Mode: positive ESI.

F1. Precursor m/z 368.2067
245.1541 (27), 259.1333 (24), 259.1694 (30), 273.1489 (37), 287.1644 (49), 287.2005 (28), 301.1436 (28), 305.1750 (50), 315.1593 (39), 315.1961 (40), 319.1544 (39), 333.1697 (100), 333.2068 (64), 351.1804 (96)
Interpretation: Peaks explained: 351.1804 C19H27O6+, 333.1697 C19H25O5+. C19H30NO6+; most likely C19H26O6 as [M+NH4]+. No structure assigned. Elutes at 486 s.

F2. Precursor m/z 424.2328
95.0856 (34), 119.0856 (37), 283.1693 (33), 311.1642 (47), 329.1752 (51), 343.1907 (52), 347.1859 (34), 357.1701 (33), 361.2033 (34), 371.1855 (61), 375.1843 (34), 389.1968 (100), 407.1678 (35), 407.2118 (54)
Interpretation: Assigned ions: 389.1968 C22H29O6+, 371.1855 C22H27O5+. C22H34NO7+; most likely C22H30O7 as [M+NH4]+. No structure assigned. Elutes at 487 s.

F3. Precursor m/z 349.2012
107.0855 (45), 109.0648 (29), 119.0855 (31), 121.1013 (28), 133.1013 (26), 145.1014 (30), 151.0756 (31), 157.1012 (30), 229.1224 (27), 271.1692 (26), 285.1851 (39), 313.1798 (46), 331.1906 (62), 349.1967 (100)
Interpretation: No annotation. Elutes at 488 s.

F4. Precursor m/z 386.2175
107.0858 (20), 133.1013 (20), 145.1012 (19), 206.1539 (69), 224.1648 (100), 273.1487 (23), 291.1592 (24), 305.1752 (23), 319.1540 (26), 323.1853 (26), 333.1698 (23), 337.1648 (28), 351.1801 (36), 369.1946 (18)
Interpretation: Main product ions: 224.1648 C13H22NO2+, 206.1539 C13H20NO+. Composition C19H32NO7+; not identified further. Elutes at 488 s.

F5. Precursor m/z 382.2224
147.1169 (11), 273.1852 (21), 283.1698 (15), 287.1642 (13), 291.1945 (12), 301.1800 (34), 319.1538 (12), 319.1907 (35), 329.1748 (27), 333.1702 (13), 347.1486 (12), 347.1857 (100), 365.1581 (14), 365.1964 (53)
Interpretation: Assigned ions: 365.1964 C20H29O6+, 347.1857 C20H27O5+, 319.1907 C19H27O4+, 301.1800 C19H25O3+. C20H32NO6+; most likely C20H28O6 as [M+NH4]+. No structure assigned. Elutes at 489 s.

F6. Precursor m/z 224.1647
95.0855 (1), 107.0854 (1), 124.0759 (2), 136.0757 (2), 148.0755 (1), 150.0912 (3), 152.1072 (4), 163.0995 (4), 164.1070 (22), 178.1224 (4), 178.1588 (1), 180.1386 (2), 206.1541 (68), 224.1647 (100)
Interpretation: Main product ions: 206.1541 C13H20NO+, 178.1224 C11H16NO+, 164.1070 C10H14NO+. Composition C13H22NO2+; not identified further. Elutes at 490 s.

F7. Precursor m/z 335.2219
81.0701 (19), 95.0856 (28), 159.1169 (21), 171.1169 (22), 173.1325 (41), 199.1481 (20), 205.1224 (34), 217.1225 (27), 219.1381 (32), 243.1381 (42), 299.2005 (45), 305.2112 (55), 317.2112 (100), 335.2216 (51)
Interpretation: Assigned ions: 317.2112 C20H29O3+, 305.2112 C19H29O3+, 299.2005 C20H27O2+, 173.1325 C13H17+. Composition C20H31O4+; not identified further. Elutes at 491 s.

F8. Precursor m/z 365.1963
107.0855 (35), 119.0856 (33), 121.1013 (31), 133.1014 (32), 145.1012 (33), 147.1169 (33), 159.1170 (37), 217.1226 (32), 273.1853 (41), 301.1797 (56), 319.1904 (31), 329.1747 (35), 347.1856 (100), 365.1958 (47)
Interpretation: Main product ions: 347.1856 C20H27O5+, 329.1747 C20H25O4+, 301.1797 C19H25O3+, 273.1853 C18H25O2+, 159.1170 C12H15+, 107.0855 C8H11+. Composition C20H29O6+; not identified further. Elutes at 491 s.

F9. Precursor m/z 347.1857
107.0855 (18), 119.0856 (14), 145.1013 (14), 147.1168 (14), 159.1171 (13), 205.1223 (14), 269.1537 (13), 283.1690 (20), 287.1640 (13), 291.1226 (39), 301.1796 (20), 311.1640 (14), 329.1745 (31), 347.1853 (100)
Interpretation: Peaks explained: 329.1745 C20H25O4+, 291.1226 C16H19O5+. Composition C20H27O5+; not identified further. Elutes at 491 s.

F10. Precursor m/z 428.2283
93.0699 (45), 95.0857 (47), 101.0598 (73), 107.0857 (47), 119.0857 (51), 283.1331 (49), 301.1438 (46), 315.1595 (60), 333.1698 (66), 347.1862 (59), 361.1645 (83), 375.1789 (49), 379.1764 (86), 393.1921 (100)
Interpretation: Fragments: 393.1921 C21H29O7+, 379.1764 C20H27O7+, 361.1645 C20H25O6+, 101.0598 C5H9O2+. C21H34NO8+; most likely C21H30O8 as [M+NH4]+. No structure assigned. Elutes at 491 s.

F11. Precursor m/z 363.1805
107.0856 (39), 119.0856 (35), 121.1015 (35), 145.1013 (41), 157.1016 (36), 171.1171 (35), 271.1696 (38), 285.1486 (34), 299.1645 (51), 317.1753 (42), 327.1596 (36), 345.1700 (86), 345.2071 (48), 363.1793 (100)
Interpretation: Peaks explained: 345.1700 C20H25O5+, 317.1753 C19H25O4+, 299.1645 C19H23O3+. C20H27O6+; most likely C20H26O6 as [M+H]+. No structure assigned. Elutes at 492 s.

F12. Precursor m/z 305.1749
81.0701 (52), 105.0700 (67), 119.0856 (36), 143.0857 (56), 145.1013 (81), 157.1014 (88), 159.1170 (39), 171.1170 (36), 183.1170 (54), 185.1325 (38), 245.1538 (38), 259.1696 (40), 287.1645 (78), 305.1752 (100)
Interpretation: Peaks explained: 157.1014 C12H13+, 143.0857 C11H11+, 105.0700 C8H9+. Level 3: related to the [M+H-H2O]+ ion of NX2 toxin, CC(=O)OC1CC2(C)C3(CO3)C1OC1C=C(C)CC(O)C12CO, with +CH2 -O (-1.9793 Da). That gives C18H25O4+. The link is tentative. Elutes at 493 s.

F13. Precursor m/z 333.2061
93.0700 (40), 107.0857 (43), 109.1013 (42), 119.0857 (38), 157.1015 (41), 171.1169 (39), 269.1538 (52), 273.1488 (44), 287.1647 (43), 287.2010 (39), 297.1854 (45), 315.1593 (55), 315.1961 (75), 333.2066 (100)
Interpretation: Composition C20H29O4+; not identified further. Elutes at 493 s.

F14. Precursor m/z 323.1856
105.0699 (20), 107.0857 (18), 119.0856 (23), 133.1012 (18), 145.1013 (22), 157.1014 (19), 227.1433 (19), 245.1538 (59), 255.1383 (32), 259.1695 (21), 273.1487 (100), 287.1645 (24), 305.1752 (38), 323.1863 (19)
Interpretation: Assigned ions: 305.1752 C18H25O4+, 287.1645 C18H23O3+, 273.1487 C17H21O3+, 255.1383 C17H19O2+, 245.1538 C16H21O2+, 119.0856 C9H11+. C18H27O5+; most likely C18H26O5 as [M+H]+. No structure assigned. Elutes at 493 s.

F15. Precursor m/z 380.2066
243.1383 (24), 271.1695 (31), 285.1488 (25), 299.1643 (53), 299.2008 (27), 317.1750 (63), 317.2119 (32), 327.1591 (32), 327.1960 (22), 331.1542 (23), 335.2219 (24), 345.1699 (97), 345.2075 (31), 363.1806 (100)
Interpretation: Peaks explained: 363.1806 C20H27O6+, 345.1699 C20H25O5+, 317.1750 C19H25O4+. C20H30NO6+; most likely C20H26O6 as [M+NH4]+. No structure assigned. Elutes at 494 s.

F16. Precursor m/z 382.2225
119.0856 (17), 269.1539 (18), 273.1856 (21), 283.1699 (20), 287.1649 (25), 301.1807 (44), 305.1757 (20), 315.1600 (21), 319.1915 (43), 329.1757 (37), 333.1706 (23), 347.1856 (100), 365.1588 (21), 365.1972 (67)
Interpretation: Fragment formulas: 365.1972 C20H29O6+, 347.1856 C20H27O5+, 329.1757 C20H25O4+, 319.1915 C19H27O4+, 301.1807 C19H25O3+, 287.1649 C18H23O3+. C20H32NO6+; most likely C20H28O6 as [M+NH4]+. No structure assigned. Elutes at 495 s.

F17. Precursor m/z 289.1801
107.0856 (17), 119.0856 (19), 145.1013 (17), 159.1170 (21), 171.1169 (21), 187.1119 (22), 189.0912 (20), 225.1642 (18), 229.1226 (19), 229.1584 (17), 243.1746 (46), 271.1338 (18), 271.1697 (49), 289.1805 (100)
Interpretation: Fragments: 271.1697 C18H23O2+, 243.1746 C17H23O+, 189.0912 C12H13O2+, 187.1119 C13H15O+, 171.1169 C13H15+, 159.1170 C12H15+. Composition C18H25O3+; not identified further. Elutes at 496 s.

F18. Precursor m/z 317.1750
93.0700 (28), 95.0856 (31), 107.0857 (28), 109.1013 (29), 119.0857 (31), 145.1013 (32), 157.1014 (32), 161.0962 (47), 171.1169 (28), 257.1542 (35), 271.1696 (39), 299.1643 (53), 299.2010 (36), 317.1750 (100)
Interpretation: Fragment formulas: 299.1643 C19H23O3+, 271.1696 C18H23O2+, 257.1542 C17H21O2+, 161.0962 C11H13O+. Composition C19H25O4+; not identified further. Elutes at 496 s.

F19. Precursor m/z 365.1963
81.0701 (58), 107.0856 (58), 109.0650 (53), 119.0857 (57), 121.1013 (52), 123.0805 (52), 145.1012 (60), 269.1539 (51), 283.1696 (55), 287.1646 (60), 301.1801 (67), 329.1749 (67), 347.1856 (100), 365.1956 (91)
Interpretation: Assigned ions: 347.1856 C20H27O5+, 329.1749 C20H25O4+, 301.1801 C19H25O3+, 287.1646 C18H23O3+. Composition C20H29O6+; not identified further. Elutes at 497 s.

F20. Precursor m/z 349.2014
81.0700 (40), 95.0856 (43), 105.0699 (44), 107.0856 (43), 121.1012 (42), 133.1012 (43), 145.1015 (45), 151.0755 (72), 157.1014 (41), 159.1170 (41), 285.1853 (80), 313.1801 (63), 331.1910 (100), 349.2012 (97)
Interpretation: Peaks explained: 331.1910 C20H27O4+, 285.1853 C19H25O2+, 151.0755 C9H11O2+. Composition C20H29O5+; not identified further. Elutes at 498 s.

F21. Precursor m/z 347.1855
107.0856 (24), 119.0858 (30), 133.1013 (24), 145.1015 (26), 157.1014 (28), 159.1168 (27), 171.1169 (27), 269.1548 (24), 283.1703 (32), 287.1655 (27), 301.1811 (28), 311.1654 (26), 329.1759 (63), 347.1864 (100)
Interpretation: Fragments: 329.1759 C20H25O4+, 283.1703 C19H23O2+, 119.0858 C9H11+. Composition C20H27O5+; not identified further. Elutes at 498 s.

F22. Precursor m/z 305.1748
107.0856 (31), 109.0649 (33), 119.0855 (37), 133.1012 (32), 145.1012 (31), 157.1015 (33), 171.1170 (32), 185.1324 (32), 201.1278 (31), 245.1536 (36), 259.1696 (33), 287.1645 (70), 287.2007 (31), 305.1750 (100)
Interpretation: Fragments: 287.1645 C18H23O3+, 245.1536 C16H21O2+, 119.0855 C9H11+. Composition C18H25O4+; not identified further. Elutes at 499 s.

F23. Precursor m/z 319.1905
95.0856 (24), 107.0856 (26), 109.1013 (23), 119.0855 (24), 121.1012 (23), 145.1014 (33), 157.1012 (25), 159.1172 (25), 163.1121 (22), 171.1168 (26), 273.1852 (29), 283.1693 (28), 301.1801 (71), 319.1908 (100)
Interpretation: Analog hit: parthenolide | C=C1C(=O)OC2C1CCC(C)=CCCC1(C)OC21 | [M+H]+ | delta +70.0419 | +C4H6O. Likely C19H26O4, observed as [M+H]+. The link is tentative. Elutes at 499 s.

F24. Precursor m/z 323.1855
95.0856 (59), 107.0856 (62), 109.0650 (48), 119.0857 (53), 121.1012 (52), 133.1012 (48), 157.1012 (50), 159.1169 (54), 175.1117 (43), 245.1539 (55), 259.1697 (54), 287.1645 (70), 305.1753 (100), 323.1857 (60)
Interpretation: Peaks explained: 305.1753 C18H25O4+, 287.1645 C18H23O3+, 259.1697 C17H23O2+, 245.1539 C16H21O2+, 107.0856 C8H11+, 95.0856 C7H11+. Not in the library, but it fragments like Verrucarol (CC1=CC2OC3CC(O)C(C)(C2(CO)CC1)C31CO1) offset by +56.0262 = +C3H4O. Ion C18H27O5+, neutral C18H26O5. The formula is firmer than the structure. Elutes at 500 s.

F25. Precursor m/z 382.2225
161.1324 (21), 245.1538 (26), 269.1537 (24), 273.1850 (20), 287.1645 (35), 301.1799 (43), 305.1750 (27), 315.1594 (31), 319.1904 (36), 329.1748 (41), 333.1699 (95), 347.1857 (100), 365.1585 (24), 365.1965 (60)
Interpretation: Fragments: 347.1857 C20H27O5+, 333.1699 C19H25O5+. C20H32NO6+; most likely C20H28O6 as [M+NH4]+. No structure assigned. Elutes at 501 s.

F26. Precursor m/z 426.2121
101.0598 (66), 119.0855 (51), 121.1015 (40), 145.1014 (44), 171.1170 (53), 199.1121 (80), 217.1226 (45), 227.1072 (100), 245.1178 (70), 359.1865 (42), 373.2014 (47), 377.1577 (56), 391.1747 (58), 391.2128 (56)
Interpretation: Assigned ions: 227.1072 C15H15O2+, 199.1121 C14H15O+. C21H32NO8+; most likely C21H28O8 as [M+NH4]+. No structure assigned. Elutes at 502 s.

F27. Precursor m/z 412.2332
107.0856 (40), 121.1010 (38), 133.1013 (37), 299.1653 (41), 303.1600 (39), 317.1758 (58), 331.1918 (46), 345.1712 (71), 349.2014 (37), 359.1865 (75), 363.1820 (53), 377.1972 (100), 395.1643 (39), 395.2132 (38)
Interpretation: C21H34NO7+; most likely C21H30O7 as [M+NH4]+. No structure assigned. Elutes at 502 s.

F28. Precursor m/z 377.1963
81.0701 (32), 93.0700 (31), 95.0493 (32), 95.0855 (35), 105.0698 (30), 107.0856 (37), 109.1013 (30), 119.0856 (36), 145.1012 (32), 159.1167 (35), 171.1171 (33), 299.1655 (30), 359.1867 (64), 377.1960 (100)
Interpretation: Fragment formulas: 359.1867 C21H27O5+, 171.1171 C13H15+, 159.1167 C12H15+, 119.0856 C9H11+, 107.0856 C8H11+, 95.0855 C7H11+. Composition C21H29O6+; not identified further. Elutes at 503 s.

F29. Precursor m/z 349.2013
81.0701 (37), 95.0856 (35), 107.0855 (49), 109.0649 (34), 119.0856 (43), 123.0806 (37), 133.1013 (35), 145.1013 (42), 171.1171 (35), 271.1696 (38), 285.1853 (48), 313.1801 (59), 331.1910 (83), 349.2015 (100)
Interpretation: Main product ions: 331.1910 C20H27O4+, 313.1801 C20H25O3+, 285.1853 C19H25O2+, 271.1696 C18H23O2+, 119.0856 C9H11+, 107.0855 C8H11+. Composition C20H29O5+; not identified further. Elutes at 504 s.

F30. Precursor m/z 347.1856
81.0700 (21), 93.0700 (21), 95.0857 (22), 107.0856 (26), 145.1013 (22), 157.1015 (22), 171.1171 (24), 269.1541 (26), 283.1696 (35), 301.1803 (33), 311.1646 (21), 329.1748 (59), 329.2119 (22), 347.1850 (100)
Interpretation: Composition C20H27O5+; not identified further. Elutes at 504 s.

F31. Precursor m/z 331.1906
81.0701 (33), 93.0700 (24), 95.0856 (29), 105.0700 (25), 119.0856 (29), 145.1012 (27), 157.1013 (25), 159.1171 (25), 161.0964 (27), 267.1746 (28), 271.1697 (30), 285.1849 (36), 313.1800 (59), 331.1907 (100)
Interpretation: Main product ions: 313.1800 C20H25O3+, 285.1849 C19H25O2+, 271.1697 C18H23O2+, 81.0701 C6H9+. Composition C20H27O4+; not identified further. Elutes at 504 s.

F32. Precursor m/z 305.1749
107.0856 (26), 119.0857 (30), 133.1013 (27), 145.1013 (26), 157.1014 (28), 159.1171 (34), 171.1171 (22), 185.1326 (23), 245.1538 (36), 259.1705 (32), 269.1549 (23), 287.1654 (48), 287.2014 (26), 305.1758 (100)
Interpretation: Peaks explained: 287.1654 C18H23O3+, 245.1538 C16H21O2+. Composition C18H25O4+; not identified further. Elutes at 506 s.

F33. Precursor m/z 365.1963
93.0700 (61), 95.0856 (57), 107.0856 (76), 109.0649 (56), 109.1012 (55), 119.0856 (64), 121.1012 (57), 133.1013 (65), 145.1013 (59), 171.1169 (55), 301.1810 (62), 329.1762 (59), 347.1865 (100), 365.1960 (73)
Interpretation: Main product ions: 347.1865 C20H27O5+, 301.1810 C19H25O3+, 133.1013 C10H13+, 119.0856 C9H11+, 107.0856 C8H11+, 93.0700 C7H9+. Composition C20H29O6+; not identified further. Elutes at 506 s.

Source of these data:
Source given for the study: environmental samples
MS platform: Q Exactive
Study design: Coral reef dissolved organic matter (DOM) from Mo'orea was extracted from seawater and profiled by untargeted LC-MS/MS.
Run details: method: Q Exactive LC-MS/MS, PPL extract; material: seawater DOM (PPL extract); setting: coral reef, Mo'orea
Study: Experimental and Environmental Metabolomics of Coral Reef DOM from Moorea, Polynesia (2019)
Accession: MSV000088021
